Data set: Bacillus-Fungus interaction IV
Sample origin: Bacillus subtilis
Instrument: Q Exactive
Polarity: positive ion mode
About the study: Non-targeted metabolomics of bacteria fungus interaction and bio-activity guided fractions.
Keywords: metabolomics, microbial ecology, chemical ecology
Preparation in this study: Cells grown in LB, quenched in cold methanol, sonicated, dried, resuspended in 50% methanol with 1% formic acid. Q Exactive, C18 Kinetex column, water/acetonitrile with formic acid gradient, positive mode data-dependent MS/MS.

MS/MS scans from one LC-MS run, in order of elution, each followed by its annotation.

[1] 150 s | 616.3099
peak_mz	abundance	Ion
130.0652	0.216	C9H8N+
132.0809	0.055	C9H10N+
157.0608	0.045	C6H9N2O3+
187.0867	0.076	C11H11N2O+
214.0823	0.198	C8H12N3O4+
215.1393	1.000	C10H19N2O3+
246.1240	0.102	C13H16N3O2+
274.1185	0.156	C14H16N3O3+
331.1407	0.272	C16H19N4O4+
402.1768	0.109	C19H24N5O5+
-> C29H42N7O8+; most likely C29H41N7O8 as [M+H]+. No structure assigned. Likely class: Polypeptides.
Candidates for C29H41N7O8 [M+H]+, with the chance of each: 13% CC(NC(=O)CNC(=O)C(Cc1c[nH]c2ccccc12)NC(=O)C(N)CO)C(=O)N1CCCC1C(=O)NC(C(=O)O)C(C)C (in silico); 87% none of these

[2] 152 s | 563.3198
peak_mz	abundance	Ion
86.0966	0.575	C5H12N+
120.0809	0.289	C8H10N+
130.0502	0.415	C5H8NO3+
147.0766	0.976	C5H11N2O3+
205.0976	0.675	C11H13N2O2+
259.1441	0.258	C15H19N2O2+
260.1608	0.845	C11H22N3O4+
304.1662	1.000	C16H22N3O3+
389.2562	0.207	C21H33N4O3+ (C6H10N2O4 lost)
563.3219	0.249	precursor
-> C27H43N6O7+; most likely C27H42N6O7 as [M+H]+. No structure assigned. Likely class: Polypeptides.

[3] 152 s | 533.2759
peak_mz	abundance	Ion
86.0966	0.397	C5H12N+
127.0865	0.131	C6H11N2O+
141.1024	0.181	C7H13N2O+
150.0585	0.212	C5H12NO2S+
169.0974	0.196	C8H13N2O2+
186.1238	1.000	C8H16N3O2+
207.0795	0.127	C7H15N2O3S+
214.1187	0.572	C9H16N3O3+
320.1642	0.219
327.2028	0.202	C15H27N4O4+
-> C22H41N6O7S+; most likely C22H40N6O7S as [M+H]+. No structure assigned. Likely class: Carboxylic acids and derivatives.
Candidates for C22H40N6O7S [M+H]+, with the chance of each: 17% CSCCC(NC(=O)CNC(=O)C(CC(C)C)NC(=O)C(NC(=O)C(N)CC(N)=O)C(C)C)C(=O)O (in silico); 83% none of these

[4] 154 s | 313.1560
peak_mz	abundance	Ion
86.0969	0.033	C5H12N+
120.0809	1.000	C8H10N+ phenylalanine immonium
166.0864	0.068	C9H12NO2+ (*NC(Cc1ccccc1)C(=O)O)
200.0355	0.133
248.9016	0.030
313.1552	0.041	precursor
-> Putatively Phe-Phe (C18H20N2O3, [M+H]+): NC(Cc1ccccc1)C(=O)NC(Cc1ccccc1)C(=O)O. Belongs to Carboxylic acids and derivatives.

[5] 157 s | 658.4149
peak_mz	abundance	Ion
86.0966	1.000	C5H12N+
185.1651	0.333	C10H21N2O+
228.1347	0.449	C10H18N3O3+
299.2080	0.164	C14H27N4O3+
313.2238	0.223	C15H29N4O3+
327.2039	0.322	C15H27N4O4+
341.2187	0.234
412.2928	0.222	C20H38N5O4+
440.2882	0.274	C21H38N5O5+
553.3710	0.138	C27H49N6O6+ (C3H7NO3 lost)
-> C30H56N7O9+; most likely C30H55N7O9 as [M+H]+. No structure assigned.

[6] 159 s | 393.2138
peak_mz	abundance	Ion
86.0966	1.000	C5H12N+
115.0502	0.031
120.0810	0.111	C8H10N+
166.0865	0.090	C9H12NO2+
200.1395	0.047	C9H18N3O2+ (C10H11NO3 lost)
228.1347	0.102	C10H18N3O3+ (C9H11NO2 lost)
279.1702	0.054	C15H23N2O3+ (C4H6N2O2 lost)
-> C19H29N4O5+; most likely C19H28N4O5 as [M+H]+. No structure assigned. Likely class: Polypeptides.
Candidates for C19H28N4O5 [M+H]+, with the chance of each: 17% CC(C)CC(NC(=O)CNC(=O)CN)C(=O)NC(Cc1ccccc1)C(=O)O (in silico); 83% none of these

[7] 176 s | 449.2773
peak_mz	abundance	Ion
86.0966	0.194	C5H12N+
116.0707	0.054	C5H10NO2+
120.0809	1.000	C8H10N+
175.0867	0.069	C10H11N2O+
191.1180	0.927	C11H15N2O+
199.1812	0.051	C11H23N2O+
219.1132	0.943	C12H15N2O2+
231.1707	0.402	C11H23N2O3+
273.1602	0.077	C16H21N2O2+ (C7H16N2O3 lost)
318.1809	0.117	C17H24N3O3+ (C6H13NO2 lost)
-> C23H37N4O5+; most likely C23H36N4O5 as [M+H]+. No structure assigned. Likely class: Polypeptides.

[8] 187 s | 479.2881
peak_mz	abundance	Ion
86.0966	1.000	C5H12N+
120.0813	0.086	C8H10N+
166.0864	0.096	C9H12NO2+
173.1287	0.227	C8H17N2O2+
183.1131	0.069	C9H15N2O2+
201.1236	0.130	C9H17N2O3+
279.1703	0.205	C15H23N2O3+
296.1973	0.141	C15H26N3O3+ (C9H13NO3 lost)
-> C24H39N4O6+; most likely C24H38N4O6 as [M+H]+. No structure assigned.

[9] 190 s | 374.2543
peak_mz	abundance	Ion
81.0702	0.113	C6H9+
88.0395	0.121	C3H6NO2+
93.0699	0.106	C7H9+
95.0857	0.108	C7H11+
106.0500	1.000	C3H8NO3+
149.1325	0.184	C11H17+
215.1796	0.208	C16H23+ (C3H13NO6 lost)
233.1902	0.130	C16H25O+ (C3H11NO5 lost)
338.2336	0.193	C19H32NO4+ (2 H2O lost)
356.2443	0.103	C19H34NO5+ (H2O lost)
-> C19H36NO6+; most likely C19H35NO6 as [M+H]+. No structure assigned.

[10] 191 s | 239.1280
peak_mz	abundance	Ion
95.0856	0.159	C7H11+ (C6H8O4 lost)
109.1014	1.000	C8H13+ (C5H6O4 lost)
113.0962	0.325	C7H13O+ (C6H6O3 lost)
137.0966	0.130	C9H13O+ (C4H6O3 lost)
139.0392	0.214	C7H7O3+ (C6H12O lost)
155.1068	0.077	C9H15O2+ (C4H4O2 lost)
165.0552	0.157	C9H9O3+ (C4H10O lost)
173.1177	0.162	C9H17O3+ (C4H2O lost)
197.1174	0.111	C11H17O3+ (C2H2O lost)
239.1282	0.917	precursor
-> C13H19O4+; most likely C13H18O4 as [M+H]+. No structure assigned.

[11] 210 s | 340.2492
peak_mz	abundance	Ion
81.0702	0.156	C6H9+
90.0551	1.000	C3H8NO2+
93.0701	0.146	C7H9+
95.0857	0.136	C7H11+
135.1171	0.117	C10H15+
149.1327	0.189	C11H17+ (C8H17NO4 lost)
159.1169	0.145
215.1799	0.246
233.1900	0.164	C16H25O+ (C3H9NO3 lost)
322.2369	0.100
-> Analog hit: FA 16:2 amide of alanine | [M+H]+ | delta +15.9949 | +O. Formula C19H33NO4, [M+H]+. The formula is firmer than the structure.

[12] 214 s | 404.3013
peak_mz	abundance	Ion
81.0702	0.039
95.0859	0.037
102.0552	0.324	C4H8NO2+
109.1015	0.030
120.0657	1.000	C4H10NO3+
350.2699	0.058	C21H36NO3+ (3 H2O lost)
368.2806	0.202	C21H38NO4+ (2 H2O lost)
-> C21H42NO6+; most likely C21H41NO6 as [M+H]+. No structure assigned.

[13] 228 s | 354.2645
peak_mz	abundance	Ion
81.0700	0.187	C6H9+
90.0551	1.000	C3H8NO2+
93.0700	0.122	C7H9+
95.0858	0.179	C7H11+
149.1324	0.082	C11H17+
159.1172	0.108
163.1486	0.089	C12H19+ (C8H17NO4 lost)
173.1328	0.143
229.1949	0.153
247.2058	0.105	C17H27O+ (C3H9NO3 lost)
-> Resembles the [M+H]+ spectrum of FA 18:2 amide of alanine (m/z 352.2846); the precursor differs by +O -CH2. That gives C20H35NO4 ([M+H]+). The formula is firmer than the structure.

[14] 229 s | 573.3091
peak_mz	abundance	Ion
86.0966	0.439	C5H12N+
120.0809	1.000	C8H10N+
166.0865	0.052	C9H12NO2+
233.1657	0.043	C14H21N2O+
261.1604	0.034
267.1495	0.510	C17H19N2O+
279.1709	0.217	C15H23N2O3+
295.1444	0.346	C18H19N2O2+
408.2312	0.041
-> C33H41N4O5+; most likely C33H40N4O5 as [M+H]+. No structure assigned. Likely class: Polypeptides.
Candidates for C33H40N4O5 [M+H]+, with the chance of each: 15% CC(C)CC(NC(=O)C(Cc1ccccc1)NC(=O)C(N)Cc1ccccc1)C(=O)NC(Cc1ccccc1)C(=O)O (in silico); 6% CCC(C)C(NC(=O)C(Cc1ccccc1)NC(=O)C(N)Cc1ccccc1)C(=O)NC(Cc1ccccc1)C(=O)O (in silico); 79% none of these

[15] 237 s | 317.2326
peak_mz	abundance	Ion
81.0702	0.828	C6H9+
83.0858	0.803	C6H11+
95.0857	0.696	C7H11+
97.1013	0.595	C7H13+
109.1015	0.612	C8H13+
123.1169	0.747	C9H15+ (C8H18O5 lost)
133.1014	0.475	C10H13+ (C7H20O5 lost)
203.1798	1.000	C15H23+ (C2H10O5 lost)
239.2010	0.778	C15H27O2+ (C2H6O3 lost)
281.2114	0.509	C17H29O3+ (2 H2O lost)
-> C17H33O5+; most likely C17H32O5 as [M+H]+. No structure assigned.

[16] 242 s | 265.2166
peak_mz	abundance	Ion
81.0701	0.846	C6H9+ (C11H20O2 lost)
95.0857	1.000	C7H11+ (C10H18O2 lost)
107.0857	0.276	C8H11+ (C9H18O2 lost)
109.1014	0.668	C8H13+ (C9H16O2 lost)
121.1015	0.250	C9H13+ (C8H16O2 lost)
123.1171	0.339	C9H15+ (C8H14O2 lost)
173.1327	0.293
229.1956	0.396	C17H25+ (2 H2O lost)
247.2063	0.318	C17H27O+ (H2O lost)
265.2162	0.274	precursor
-> Composition C17H29O2+; not identified further.

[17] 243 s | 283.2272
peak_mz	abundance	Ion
81.0701	0.887	C6H9+
93.0699	0.347	C7H9+ (C10H22O3 lost)
95.0856	1.000	C7H11+ (C10H20O3 lost)
97.1013	0.354	C7H13+ (C10H18O3 lost)
109.1013	0.787	C8H13+ (C9H18O3 lost)
123.1168	0.345	C9H15+ (C8H16O3 lost)
147.1169	0.509	C11H15+ (C6H16O3 lost)
173.1330	0.379
229.1956	0.317	C17H25+ (3 H2O lost)
265.2165	0.327	C17H29O2+ (H2O lost)
-> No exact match. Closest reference: FA 18:2;O3 ([M+H-H2O]+ 311.2217), shifted by -27.9949 (-CO). Ion formula C17H31O3+. The link is tentative.

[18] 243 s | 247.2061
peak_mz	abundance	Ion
95.0856	0.156	C7H11+ (C10H16O lost)
133.1013	0.164	C10H13+ (C7H14O lost)
145.1013	0.156	C11H13+ (C6H14O lost)
147.1169	0.214	C11H15+ (C6H12O lost)
159.1172	0.223	C12H15+ (C5H12O lost)
163.1483	0.161	C12H19+ (C5H8O lost)
173.1324	0.260	C13H17+ (C4H10O lost)
187.1479	0.160	C14H19+ (C3H8O lost)
229.1955	1.000	C17H25+ (H2O lost)
247.2061	0.833	precursor
-> Composition C17H27O+; not identified further. Possibly an in-source product of 16.

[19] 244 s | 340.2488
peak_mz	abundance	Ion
81.0701	0.060	C6H9+
88.0396	0.124	C3H6NO2+
95.0855	0.097	C7H11+
106.0500	1.000	C3H8NO3+
109.1014	0.054	C8H13+
135.1166	0.048	C10H15+
161.1327	0.057	C12H17+ (C7H17NO4 lost)
340.2481	0.171	precursor
-> C19H34NO4+; most likely C19H33NO4 as [M+H]+. No structure assigned. Likely class: Carboxylic acids and derivatives.

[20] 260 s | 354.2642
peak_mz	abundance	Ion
81.0702	0.053	C6H9+
88.0393	0.100	C3H6NO2+
95.0858	0.095	C7H11+
106.0500	1.000	C3H8NO3+
109.1014	0.103	C8H13+
121.1011	0.041	C9H13+
135.1169	0.041	C10H15+
149.1325	0.038	C11H17+
336.2536	0.046	C20H34NO3+ (H2O lost)
354.2644	0.226	precursor
-> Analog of FA 19:1 amide of serine; mass difference -30.0470, -C2H6. Ion C20H36NO4+, neutral C20H35NO4.

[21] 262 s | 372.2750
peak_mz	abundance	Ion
81.0700	0.047	C6H9+
95.0857	0.095	C7H11+
102.0551	0.363	C4H8NO2+
120.0657	1.000	C4H10NO3+
135.1172	0.034
161.1326	0.031
336.2529	0.049	C20H34NO3+ (2 H2O lost)
354.2644	0.236	C20H36NO4+ (H2O lost)
-> C20H38NO5+; most likely C20H37NO5 as [M+H]+. No structure assigned. Likely class: Carboxylic acids and derivatives.
Candidates for C20H37NO5 [M+H]+, with the chance of each: 5% CCCCCCCCC(=O)CCCCCCC(=O)NC(C(=O)O)C(C)O (in silico); 95% none of these

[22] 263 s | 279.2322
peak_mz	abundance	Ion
80.9482	0.258
81.0701	0.517	C6H9+ (C12H22O2 lost)
85.1013	0.175	C6H13+ (C12H18O2 lost)
95.0856	0.490	C7H11+ (C11H20O2 lost)
109.1014	0.388	C8H13+ (C10H18O2 lost)
113.0964	0.248	C7H13O+ (C11H18O lost)
121.1014	0.209	C9H13+ (C9H18O2 lost)
123.1166	0.140	C9H15+ (C9H16O2 lost)
133.1012	0.175	C10H13+ (C8H18O2 lost)
279.2320	1.000	precursor
-> Composition C18H31O2+; not identified further. Likely class: Fatty Acyls.

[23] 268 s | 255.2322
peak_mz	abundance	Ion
81.0701	0.524	C6H9+ (C10H22O2 lost)
83.0857	0.359	C6H11+ (C10H20O2 lost)
95.0857	0.538	C7H11+ (C9H20O2 lost)
109.1014	0.420	C8H13+ (C8H18O2 lost)
123.1170	0.434	C9H15+ (C7H16O2 lost)
135.1168	0.209	C10H15+ (C6H16O2 lost)
137.1325	0.302	C10H17+ (C6H14O2 lost)
149.1325	0.292
195.1383	0.361
255.2322	1.000	precursor
-> Composition C16H31O2+; not identified further.

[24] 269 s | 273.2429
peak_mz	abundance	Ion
81.0702	0.947	C6H9+ (C10H24O3 lost)
83.0857	0.492	C6H11+ (C10H22O3 lost)
95.0856	1.000	C7H11+ (C9H22O3 lost)
97.1013	0.399	C7H13+ (C9H20O3 lost)
109.1014	0.787	C8H13+ (C8H20O3 lost)
123.1169	0.933	C9H15+ (C7H18O3 lost)
137.1326	0.632	C10H17+ (C6H16O3 lost)
149.1329	0.552	C11H17+ (C5H16O3 lost)
219.2109	0.549	C16H27+ (3 H2O lost)
255.2321	0.919	C16H31O2+ (H2O lost)
-> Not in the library, but it fragments like FA 16:1 offset by +18.0106 = +H2O. That gives C16H33O3+. The link is tentative.

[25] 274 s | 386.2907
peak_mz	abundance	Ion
81.0699	0.036
95.0856	0.075	C7H11+
102.0551	0.359	C4H8NO2+
120.0657	1.000	C4H10NO3+
350.2688	0.060	C21H36NO3+ (2 H2O lost)
368.2799	0.253	C21H38NO4+ (H2O lost)
-> C21H40NO5+; most likely C21H39NO5 as [M+H]+. No structure assigned. Likely class: Carboxylic acids and derivatives.

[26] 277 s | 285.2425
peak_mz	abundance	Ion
81.0701	0.261	C6H9+
83.0857	0.229	C6H11+
85.1015	0.170	C6H13+
95.0858	0.312	C7H11+ (C10H22O3 lost)
97.1014	0.357	C7H13+ (C10H20O3 lost)
109.1013	0.174	C8H13+ (C9H20O3 lost)
111.1171	0.217	C8H15+ (C9H18O3 lost)
240.2326	0.208
249.2215	0.119	C17H29O+ (2 H2O lost)
285.2428	1.000	precursor
-> Composition C17H33O3+; not identified further.

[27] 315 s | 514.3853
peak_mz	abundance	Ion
84.0447	0.308	C4H6NO+
102.0551	0.533	C4H8NO2+
115.0868	1.000	C5H11N2O+
116.0708	0.619	C5H10NO2+
133.0973	0.583	C5H13N2O2+
208.1081	0.037
226.1195	0.098	C10H16N3O3+
244.1299	0.045	C10H18N3O4+
382.2966	0.068	C22H40NO4+ (C5H12N2O2 lost)
514.3857	0.374	precursor
-> C27H52N3O6+; most likely C27H51N3O6 as [M+H]+. No structure assigned. Likely class: Carboxylic acids and derivatives.
Candidates for C27H51N3O6 [M+H]+, with the chance of each: 12% CCCCCCCCCCCCCCCCC(=O)NC(CCC(=O)O)C(=O)NC(CCCN)C(=O)O (in silico); 4% CCC(C)CCCCCCCCCCCCC(=O)NC(CCC(=O)O)C(=O)NC(CCCN)C(=O)O (in silico); 3% CC(C)CCCCCCCCCCCCCC(=O)NC(CCC(=O)O)C(=O)NC(CCCN)C(=O)O (in silico); 81% none of these

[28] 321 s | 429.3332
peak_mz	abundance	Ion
83.0858	0.038
90.0552	0.075	C3H8NO2+
97.1012	0.045	C7H13+
113.0713	0.049	C5H9N2O+
159.0768	0.144	C6H11N2O3+
161.0924	0.096	C6H13N2O3+
251.2373	0.053	C17H31O+ (C6H14N2O4 lost)
294.2788	0.139	C19H36NO+ (C4H9NO4 lost)
312.2903	1.000	C19H38NO2+ (C4H7NO3 lost)
340.2856	0.583	C20H38NO3+ (C3H7NO2 lost)
-> C23H45N2O5+; most likely C23H44N2O5 as [M+H]+. No structure assigned. Likely class: Carboxylic acids and derivatives.
Candidates for C23H44N2O5 [M+H]+, with the chance of each: 17% CCCCCCCCCCCCCCC(O)CC(=O)NC(C)C(=O)NC(C)C(=O)O (in silico); 83% none of these

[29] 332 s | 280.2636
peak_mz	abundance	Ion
81.0702	0.888	C6H9+ (C12H25NO lost)
83.0858	0.488	C6H11+ (C12H23NO lost)
95.0857	0.949	C7H11+ (C11H23NO lost)
97.1013	0.438	C7H13+ (C11H21NO lost)
109.1014	0.689	C8H13+ (C10H21NO lost)
123.1169	0.365	C9H15+ (C9H19NO lost)
133.1015	0.327	C10H13+ (C8H21NO lost)
245.2267	0.856	C18H29+ (H2O + NH3 lost)
263.2375	1.000	C18H31O+ (NH3 lost)
280.2637	0.645	precursor
-> Composition C18H34NO+; not identified further.

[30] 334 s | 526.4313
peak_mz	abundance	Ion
85.1014	0.181	C6H13+
89.0599	1.000
115.0866	0.043
133.0861	0.705
177.1126	0.207
227.2012	0.087	C14H27O2+
239.1493	0.045	C10H23O6+
283.1752	0.068	C12H27O7+
327.2016	0.269	C14H31O8+ (C13H29N lost)
509.4060	0.094	C27H57O8+ (NH3 lost)
-> C27H60NO8+; most likely C27H56O8 as [M+NH4]+. No structure assigned. Likely class: Organooxygen compounds.
Candidates for C27H56O8 [M+NH4]+, with the chance of each: 19% CCCCCCCCCCCCCOCCOCCOCCOCCOCCOCCOCCO; 10% CCCCCCCCCCCC(C)OCCOCCOCCOCCOCCOCCOCCO (in silico); 71% none of these

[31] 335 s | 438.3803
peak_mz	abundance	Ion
81.0704	0.039
85.1015	0.125	C6H13+
89.0599	1.000
95.0859	0.045	C7H11+
133.0861	0.598
151.0968	0.034
177.1121	0.101
239.1492	0.545	C10H23O6+ (C13H29N lost)
403.3578	0.070
421.3531	0.193	C23H49O6+ (NH3 lost)
-> C23H52NO6+; most likely C23H48O6 as [M+NH4]+. No structure assigned. Likely class: Organooxygen compounds.
Candidates for C23H48O6 [M+NH4]+, with the chance of each: 30% 2-[2-[2-[2-(2-tridecoxyethoxy)ethoxy]ethoxy]ethoxy]ethanol, CCCCCCCCCCCCCOCCOCCOCCOCCOCCO; 70% none of these

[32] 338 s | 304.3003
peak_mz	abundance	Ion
80.0498	0.036	C5H6N+
91.0544	0.345	C7H7+
91.9060	0.014
212.2378	0.187	C14H30N+ (C7H8 lost)
304.3005	1.000	precursor
-> Composition C21H38N+; not identified further. Likely class: Benzene and substituted derivatives.

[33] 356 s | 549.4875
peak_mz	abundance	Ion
81.0702	0.521	C6H9+
83.0859	0.297	C6H11+
95.0857	0.722	C7H11+
97.0652	0.167	C6H9O+
97.1014	0.182	C7H13+
109.1014	0.377	C8H13+
121.1015	0.327	C9H13+
135.1169	0.191	C10H15+
299.2584	0.946	C18H35O3+
549.4883	1.000	precursor
-> Composition C35H65O4+; not identified further. Likely class: Glycerolipids.

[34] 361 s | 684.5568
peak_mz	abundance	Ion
81.0701	1.000	C6H9+
93.0700	0.292	C7H9+
95.0856	0.824	C7H11+
107.0857	0.462	C8H11+
109.1013	0.617	C8H13+
121.1013	0.482	C9H13+
123.1169	0.335	C9H15+
135.1171	0.340	C10H15+
147.1169	0.272	C11H15+
149.1326	0.370	C11H17+
-> C43H74NO5+; most likely C43H70O5 as [M+NH4]+. No structure assigned. Likely class: Prenol lipids.

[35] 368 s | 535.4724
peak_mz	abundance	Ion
81.0701	0.509	C6H9+
83.0856	0.291	C6H11+
85.1014	0.207	C6H13+
95.0856	0.527	C7H11+
97.1013	0.227	C7H13+
107.0857	0.191	C8H11+
121.1014	0.281	C9H13+
135.1168	0.225	C10H15+
299.2582	1.000	C18H35O3+
535.4724	0.917	precursor
-> Formula only (level 4): ion C34H63O4+; adduct uncertain.

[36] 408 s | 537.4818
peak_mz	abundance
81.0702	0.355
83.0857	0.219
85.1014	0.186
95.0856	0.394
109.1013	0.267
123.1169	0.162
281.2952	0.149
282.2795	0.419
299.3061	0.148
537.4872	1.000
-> No confident match or formula.

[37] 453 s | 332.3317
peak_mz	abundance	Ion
91.0544	0.365	C7H7+
116.0698	0.012
117.0416	0.011
123.8827	0.012
149.0597	0.033
229.7948	0.015
240.2688	0.290	C16H34N+ (C7H8 lost)
332.3316	1.000	precursor
-> Composition C23H42N+; not identified further.

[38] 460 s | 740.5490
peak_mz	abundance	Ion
81.0701	0.129	C6H9+
83.0858	0.094	C6H11+
85.1014	0.049	C6H13+
95.0857	0.173	C7H11+
97.1013	0.095	C7H13+
109.1013	0.124	C8H13+
111.1169	0.044	C8H15+
123.1170	0.063	C9H15+
198.9745	0.124
551.5037	1.000	C35H67O4+ (C3H12NO6P lost)
-> C38H79NO10P+; most likely C38H75O10P as [M+NH4]+. No structure assigned. Likely class: Glycerophospholipids.

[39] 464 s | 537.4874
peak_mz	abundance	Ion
81.0701	0.304	C6H9+
83.0857	0.204	C6H11+
85.1013	0.160	C6H13+
95.0856	0.432	C7H11+
97.1013	0.145	C7H13+
109.1014	0.232	C8H13+
111.1170	0.089	C8H15+
123.1168	0.131	C9H15+
137.1326	0.051	C10H17+
537.4881	1.000	precursor
-> Level 4: C34H65O4+.
